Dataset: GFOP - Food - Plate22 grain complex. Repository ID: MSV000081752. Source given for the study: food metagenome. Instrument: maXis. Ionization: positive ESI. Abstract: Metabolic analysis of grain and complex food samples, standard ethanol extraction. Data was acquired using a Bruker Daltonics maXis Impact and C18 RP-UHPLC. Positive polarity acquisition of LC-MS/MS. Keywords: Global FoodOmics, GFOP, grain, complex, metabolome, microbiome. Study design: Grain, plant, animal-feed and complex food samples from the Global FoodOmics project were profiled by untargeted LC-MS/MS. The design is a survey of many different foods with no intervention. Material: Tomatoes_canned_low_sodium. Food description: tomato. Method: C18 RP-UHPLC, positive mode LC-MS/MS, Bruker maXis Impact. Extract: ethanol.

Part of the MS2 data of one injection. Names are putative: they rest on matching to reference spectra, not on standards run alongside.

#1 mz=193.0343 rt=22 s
(68.9978,44) = C3HO2+ | (87.0075,24) = C3H3O3+ | (111.0071,100) = C5H3O3+ | (112.0113,4) | (115.0023,5) = C4H3O4+ | (129.0187,28) = C5H5O4+ | (139.0023,70) | (140.0044,6) | (148.0399,3) | (176.0666,3)
Result: Neutral formula C6H8O7 ([M+H]+); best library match Citric acid, SMILES O=C(O)CC(O)(CC(=O)O)C(=O)O.

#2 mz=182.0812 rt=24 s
(86.0976,4) | (91.0543,100) = C7H7+ | (94.0641,5) | (95.0503,31) | (103.0533,4) = C8H7+ | (105.0449,5) | (107.0493,14) | (109.0619,3) | (118.0658,9) = C8H8N+ | (119.0486,61) = C8H7O+ | (120.0477,5) | (123.0443,49) = C7H7O2+ | (136.0752,65) = C8H10NO+ | (137.0785,8) | (147.0447,6) = C9H7O2+ | (148.0385,28) | (150.0519,10) | (165.0604,4)
Result: Level 3: C9H11NO3 | [M+H]+ | Tyrosine or isomer | NC(Cc1ccc(O)cc1)C(=O)O The isomer 3-Hydroxyphenylalanine (NC(Cc1cccc(O)c1)C(=O)O) fits about as well.

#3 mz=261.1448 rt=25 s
(84.0447,22) = C4H6NO+ | (84.0803,12) = C5H10N+ | (86.0965,100) = C5H12N+ | (98.9866,4) | (102.0554,10) = C4H8NO2+ | (110.0726,5) | (116.0703,4) | (120.0820,7) | (129.1015,7) | (130.0504,35) = C5H8NO3+ | (130.0866,5) = C6H12NO2+ | (132.1022,30) = C6H14NO2+ | (147.1115,4) | (148.0578,25) | (175.1221,4) | (186.0900,5) | (200.1286,5) = C10H18NO3+ | (216.9929,4)
Result: Likely formula C11H20N2O5 ([M+H]+, ion C11H21N2O5+). Estimated probability 0.97.

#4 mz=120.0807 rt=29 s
(77.0395,15) | (78.0415,4) | (91.0541,47) = C7H7+ | (92.0564,5) | (93.0699,9) = C7H9+ | (95.0499,11) | (102.0465,10) = C8H6+• | (103.0540,100) = C8H7+ | (104.0548,10) | (105.0452,26) | (118.0663,9) | (120.0815,18)
Result: The ion is C8H10N+. May be an in-source fragment. Estimated probability 1.00.

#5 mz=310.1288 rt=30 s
(84.0442,9) = C4H6NO+ | (84.0814,10) = C5H10N+ | (86.0973,9) = C5H12N+ | (110.0695,15) | (120.0804,100) | (129.1006,25) | (130.0514,13) | (130.0861,12) = C6H12NO2+ | (131.0484,10) = C9H7O+ | (132.0802,32) = C9H10N+ | (136.0753,33) = C8H10NO+ | (156.0796,11) = C11H10N+ | (161.0709,12) | (166.0860,30) = C9H12NO2+ | (180.0878,35) | (246.1127,16) = C14H16NO3+ | (264.1200,39) | (292.1174,13) = C15H18NO5+
Result: The ion is C15H20NO6+. Estimated probability 0.99.
Chance of each structure for C15H21NO7 [M+H-H2O]+: O=CC(NC(Cc1ccccc1)C(=O)O)C(O)C(O)C(O)CO: 27% | none of these: 73%

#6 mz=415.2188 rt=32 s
(70.0661,28) | (120.0807,18) | (129.1022,16) | (134.0809,35) = C5H12NO3+ | (141.1027,71) = C7H13N2O+ | (148.0612,15) = C5H10NO4+ | (166.0868,13) = C9H12NO2+ | (169.0965,70) = C8H13N2O2+ | (169.1339,100) = C9H17N2O+ | (181.0971,21) = C9H13N2O2+ | (197.1284,40) = C10H17N2O2+ | (209.0900,21) | (215.1381,15) = C10H19N2O3+ | (247.1278,32) = C10H19N2O5+ | (248.1498,50) = C11H22NO5+ | (268.1662,14) = C13H22N3O3+ | (344.1832,40) | (415.2174,14) = C18H31N4O7+ precursor
Result: Likely formula C18H30N4O7 ([M+H]+, ion C18H31N4O7+). Estimated probability 0.95.
Chance of each structure for C18H30N4O7 [M+H]+: CC(N)C(=O)N1CCCC1C(=O)NC(C(=O)NC(CCC(=O)O)C(=O)O)C(C)C (in silico): 16% | none of these: 84%

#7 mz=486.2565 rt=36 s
(70.0662,12) | (129.1028,10) | (141.1013,8) = C7H13N2O+ | (148.0606,8) | (169.0994,16) | (169.1334,100) = C9H17N2O+ | (170.1371,14) | (173.0927,10) = C7H13N2O3+ | (187.1073,9) = C8H15N2O3+ | (197.1285,59) = C10H17N2O2+ | (198.1298,7) | (215.1408,6) | (240.1335,10) = C11H18N3O3+ | (247.1297,19) = C10H19N2O5+ | (268.1677,7) | (286.1765,15) = C13H24N3O4+ | (344.1820,40) = C15H26N3O6+ | (345.1869,9)
Result: Likely formula C21H35N5O8 ([M+H]+, ion C21H36N5O8+). Estimated probability 0.98.
Chance of each structure for C21H35N5O8 [M+H]+: CC(N)C(=O)NC(C)C(=O)N1CCCC1C(=O)NC(C(=O)NC(CCC(=O)O)C(=O)O)C(C)C (in silico): 23% | none of these: 77%

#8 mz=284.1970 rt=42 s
(81.0453,40) = C4H5N2+ | (82.0484,2) | (83.0601,2) | (95.0606,22) = C5H7N2+ | (105.0701,4) | (107.0603,29) = C6H7N2+ | (110.0710,4) | (124.0871,88) = C6H10N3+ | (125.0707,76) = C6H9N2O+ | (126.0745,6) | (142.0977,72) = C6H12N3O+ | (143.1007,6) | (248.1757,18) = C14H22N3O+ | (249.1781,3) | (266.1860,100) = C14H24N3O2+ | (267.1889,13) | (268.1927,2) | (284.1967,17) = C14H26N3O3+ precursor
Result: Likely formula C14H25N3O3 ([M+H]+, ion C14H26N3O3+). Estimated probability 0.99.
Chance of each structure for C14H25N3O3 [M+H]+: CCCCCC(O)CC(=O)NC(CO)Cc1cnc[nH]1 (in silico): 7% | CCC(O)CCCCC(=O)NC(CO)Cc1cnc[nH]1 (in silico): 3% | O=C(CCCCCCCO)NC(CO)Cc1cnc[nH]1 (in silico): 3% | none of these: 87%

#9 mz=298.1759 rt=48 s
(81.0459,22) | (84.0446,13) = C4H6NO+ | (84.0813,15) = C5H10N+ | (86.0964,21) = C5H12N+ | (95.0616,28) | (102.0543,12) = C4H8NO2+ | (107.0604,31) = C6H7N2+ | (110.0693,13) | (112.0850,15) | (124.0876,56) = C6H10N3+ | (125.0713,82) = C6H9N2O+ | (129.1025,20) | (136.0754,18) = C8H10NO+ | (142.0970,53) = C6H12N3O+ | (262.1522,19) | (280.1655,100) = C14H22N3O3+ | (281.1692,14) | (298.1759,19) = C14H24N3O4+ precursor
Result: Likely formula C14H23N3O4 ([M+H]+, ion C14H24N3O4+). Class: Fatty Acyls. Estimated probability 0.89.
Chance of each structure for C14H23N3O4 [M+H]+: O=C(O)CCCCCCC(=O)NC(CO)Cc1cnc[nH]1 (in silico): 20% | none of these: 80%

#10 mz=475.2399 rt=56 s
(72.0814,12) = C4H10N+ | (102.0544,15) = C4H8NO2+ | (130.0503,13) = C5H8NO3+ | (147.1127,8) = C6H15N2O2+ | (148.0605,35) = C5H10NO4+ | (158.0951,15) | (183.1126,23) = C9H15N2O2+ | (186.0884,14) | (188.0708,10) = C11H10NO2+ | (201.1232,100) = C9H17N2O3+ | (202.1253,13) | (211.1038,9) = C5H15N4O5+ | (215.1387,24) = C10H19N2O3+ | (229.1175,63) = C10H17N2O4+ | (230.1165,9) = C14H16NO2+ | (247.1282,29) = C10H19N2O5+ | (248.1322,9) | (285.1567,12)
Result: Likely formula C20H34N4O9 ([M+H]+, ion C20H35N4O9+). Estimated probability 0.95.

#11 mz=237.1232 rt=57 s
(84.0816,5) = C5H10N+ | (86.0983,5) | (103.0552,9) | (110.0698,6) | (119.0490,11) = C8H7O+ | (120.0808,100) | (121.0852,8) | (129.1035,5) | (130.0853,5) = C6H12NO2+ | (132.0792,4) | (147.0432,20) = C9H7O2+ | (166.0851,11) = C9H12NO2+
Result: Likely formula C12H16N2O3 ([M+H]+, ion C12H17N2O3+). Estimated probability 0.94.
Chance of each structure for C12H16N2O3 [M+H]+: 2-(ethylcarbamoylamino)-3-phenylpropanoic acid, CCNC(=O)NC(Cc1ccccc1)C(=O)O: 14% | Ala-phe, CC(N)C(=O)NC(Cc1ccccc1)C(=O)O: 11% | beta-Ala-Phe, NCCC(=O)NC(Cc1ccccc1)C(=O)O: 5% | none of these: 70%

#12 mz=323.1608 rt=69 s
(72.0824,7) | (84.0828,6) | (104.0565,6) | (119.0490,7) = C8H7O+ | (120.0814,24) | (129.1025,11) | (130.0849,6) | (136.0760,7) = C8H10NO+ | (144.0807,100) = C10H10N+ | (145.0282,9) = C9H5O2+ | (145.0841,16) | (147.0428,36) = C9H7O2+ | (163.0386,42) = C9H7O3+ | (165.0551,8) = C9H9O3+ | (174.0746,6) | (177.0556,6) | (240.1168,6) | (276.1213,7) = C15H18NO4+
Result: Likely formula C16H22N2O5 ([M+H]+, ion C16H23N2O5+). Estimated probability 0.94.
Chance of each structure for C16H22N2O5 [M+H]+: OCC1OC(O)C(NCCc2c[nH]c3ccccc23)C(O)C1O (in silico): 9% | O=CC(NCCc1c[nH]c2ccccc12)C(O)C(O)C(O)CO (in silico): 3% | OCC1OC(NCCc2c[nH]c3ccccc23)C(O)C(O)C1O (in silico): 3% | none of these: 85%

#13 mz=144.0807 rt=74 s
(89.0392,4) = C7H5+ | (90.0464,4) | (91.0540,26) = C7H7+ | (102.0470,4) | (103.0544,12) = C8H7+ | (104.0521,3) | (105.0445,2) | (115.0540,82) = C9H7+ | (116.0594,13) | (117.0591,58) | (118.0652,7) | (126.0467,3) | (127.0526,10) | (128.0517,12) | (129.0572,2) | (141.0590,3) | (142.0643,21) | (144.0803,100) = C10H10N+ precursor
Result: The ion is C10H10N+. Estimated probability 1.00.

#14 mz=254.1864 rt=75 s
(83.0605,4) = C4H7N2+ | (84.0819,2) | (86.0973,1) | (91.0526,2) | (95.0605,100) = C5H7N2+ | (96.0628,4) | (97.1017,1) | (110.0711,3) | (112.0866,59) = C5H10N3+ | (113.0919,1) | (119.0494,2) | (120.0810,3) | (125.0954,2) | (136.0760,4) | (156.0731,1) | (218.1620,1) | (236.1739,12) | (254.1863,5) = C13H24N3O2+ precursor
Result: Likely formula C13H23N3O2 ([M+H]+, ion C13H24N3O2+). Estimated probability 0.96.
Chance of each structure for C13H23N3O2 [M+H]+: CCCCCC(O)CC(=O)NCCc1cnc[nH]1 (in silico): 14% | none of these: 86%

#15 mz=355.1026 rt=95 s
(89.0395,1) | (107.0485,1) | (117.0342,5) = C8H5O+ | (129.1054,2) | (135.0435,17) = C8H7O2+ | (136.0456,2) | (145.0284,16) = C9H5O2+ | (163.0387,100) = C9H7O3+ | (164.0424,9) | (165.0457,1) | (177.0551,3) | (181.0504,1) | (195.0655,2)
Result: C16H18O9, seen as [M+H]+. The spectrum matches Chlorogenic Acid, O=C(C=Cc1ccc(O)c(O)c1)OC1CC(O)(C(=O)O)CC(O)C1O (MSI level 2). Ambiguous: Cryptochlorogenic acid (O=C(C=Cc1ccc(O)c(O)c1)OC1C(O)CC(O)(C(=O)O)CC1O) fits too.

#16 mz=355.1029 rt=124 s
(117.0331,6) = C8H5O+ | (135.0436,17) = C8H7O2+ | (136.0464,2) | (145.0278,15) = C9H5O2+ | (146.0323,1) | (163.0388,100) = C9H7O3+ | (164.0422,8) | (177.0546,5) | (195.0652,2)
Result: Putatively Chlorogenic Acid (C16H18O9, [M+H]+): O=C(C=Cc1ccc(O)c(O)c1)OC1CC(O)(C(=O)O)CC(O)C1O The isomer Cryptochlorogenic acid (O=C(C=Cc1ccc(O)c(O)c1)OC1C(O)CC(O)(C(=O)O)CC1O) fits about as well.

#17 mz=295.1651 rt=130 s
(81.0468,6) | (83.0609,3) | (91.0536,16) = C7H7+ | (118.0643,3) | (119.0490,19) = C8H7O+ | (124.0870,14) | (125.0708,10) = C6H9N2O+ | (129.1025,3) | (136.0757,100) = C8H10NO+ | (137.0768,4) | (142.0972,10) | (156.0813,3) | (280.2018,25)
Result: [M+H]+ of C15H22N2O4: H-Tyr-Leu-OH, CC(C)CC(NC(=O)C(N)Cc1ccc(O)cc1)C(=O)O, or an isomer much like it. Estimated probability 0.91.
Chance of each structure for C15H22N2O4 [M+H]+: H-Tyr-Leu-OH, CC(C)CC(NC(=O)C(N)Cc1ccc(O)cc1)C(=O)O: 39% | H-Tyr-Ile-OH, CCC(C)C(NC(=O)C(N)Cc1ccc(O)cc1)C(=O)O: 9% | none of these: 52%

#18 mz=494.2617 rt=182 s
(72.0809,4) | (110.0712,3) | (120.0806,5) | (127.0867,10) = C6H11N2O+ | (129.1036,6) | (136.0776,7) | (141.1023,25) = C7H13N2O+ | (147.0770,3) | (169.0965,18) = C8H13N2O2+ | (182.0803,7) = C9H12NO3+ | (186.1241,100) = C8H16N3O2+ | (187.1267,14) | (214.1188,34) = C9H16N3O3+ | (215.1224,5) | (245.1865,6) = C12H25N2O3+ | (254.1491,3) | (281.1491,11) = C14H21N2O4+ | (313.1902,6) = C19H25N2O2+
Result: Likely formula C23H35N5O7 ([M+H]+, ion C23H36N5O7+). Estimated probability 0.97.
Chance of each structure for C23H35N5O7 [M+H]+: CC(C)C(NC(=O)C(N)CC(N)=O)C(=O)NC(C(=O)NC(Cc1ccc(O)cc1)C(=O)O)C(C)C (in silico): 17% | none of these: 83%

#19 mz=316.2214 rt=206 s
(84.0804,8) = C5H10N+ | (86.0964,100) = C5H12N+ | (87.0992,11) | (110.0702,36) = C5H8N3+ | (120.0812,22) | (129.1006,13) | (130.0629,10) | (136.0741,10) | (144.0805,8) = C10H10N+ | (146.0604,23) = C9H8NO+ | (157.1331,85) = C8H17N2O+ | (159.0919,9) = C10H11N2+ | (166.0615,10) = C7H8N3O2+ | (188.0697,65) | (189.0737,8) | (205.0967,10) | (223.1549,9) | (237.1341,11)
Result: Likely formula C15H29N3O4 ([M+H]+, ion C15H30N3O4+). Estimated probability 0.93.
Chance of each structure for C15H29N3O4 [M+H]+: Leu-Ala-Leu, CC(C)CC(N)C(=O)NC(C)C(=O)NC(CC(C)C)C(=O)O: 13% | Leu-Ala-Ile, CCC(C)C(NC(=O)C(C)NC(=O)C(N)CC(C)C)C(=O)O: 4% | Ile-Ala-Leu, CCC(C)C(N)C(=O)NC(C)C(=O)NC(CC(C)C)C(=O)O: 4% | Ile-Ala-Ile, CCC(C)C(N)C(=O)NC(C)C(=O)NC(C(=O)O)C(C)CC: 3% | none of these: 76%

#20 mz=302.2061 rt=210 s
(84.0806,11) = C5H10N+ | (86.0694,5) | (86.0965,100) = C5H12N+ | (87.1009,8) | (102.0918,9) = C5H12NO+ | (110.0707,10) = C5H8N3+ | (120.0800,9) | (123.1187,9) | (129.1010,7) | (132.0823,4) | (132.1020,23) = C6H14NO2+ | (137.0787,3) | (143.1172,100) = C7H15N2O+ | (144.1193,5) | (170.0597,5) | (171.1087,4) | (189.1213,8) | (202.1055,8)
Result: Likely formula C14H27N3O4 ([M+H]+, ion C14H28N3O4+). Estimated probability 0.96.
